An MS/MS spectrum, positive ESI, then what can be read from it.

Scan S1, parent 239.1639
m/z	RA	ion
239.1644	20.4	C14H23O3+ (precursor)
221.1540	69.9	C14H21O2+ (loss of H2O)
203.1434	37.1	C14H19O+ (loss of 2 H2O)
185.1326	21.3
161.1328	19.7	C12H17+ (loss of C2H6O3)
151.0757	46.9	C9H11O2+ (loss of C5H12O)
137.0600	39.5	C8H9O2+
123.0806	100.0	C8H11O+
119.0857	18.0	C9H11+
109.0650	38.3	C7H9O+
105.0701	34.5	C8H9+
97.0650	81.9	C6H9O+
95.0857	27.5	C7H11+
83.0859	24.2	C6H11+
81.0702	22.8	C6H9+
79.0545	16.6	C6H7+
69.0703	52.7	C5H9+
55.0185	28.3
Interpretation: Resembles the [M+H-H2O]+ spectrum of 5-hydroxyculmorin (CC1(C)C(O)CCC2(C)C3C(O)CC2(C)C(O)C31, m/z 237.1849); the precursor differs by +O -CH2. Ion formula C14H23O3+. The link is tentative. Observed at 6.6 min.

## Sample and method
Organism or sample type: Bacteroides thetaiotaomicron
Mass spectrometer: Q Exactive
Study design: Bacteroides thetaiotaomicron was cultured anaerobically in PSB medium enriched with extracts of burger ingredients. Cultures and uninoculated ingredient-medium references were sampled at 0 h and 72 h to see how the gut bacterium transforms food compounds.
Treatment: Lettuce extract
Method: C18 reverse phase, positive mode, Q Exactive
Medium: PSB
Strain: VPI-5482
Extract: C18 SPE, methanol-water (1:1)
Time: 0 h
Data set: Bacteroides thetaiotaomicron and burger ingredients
Tags: anaerobic bacteria, human gut microbiome, food ingredients, burger
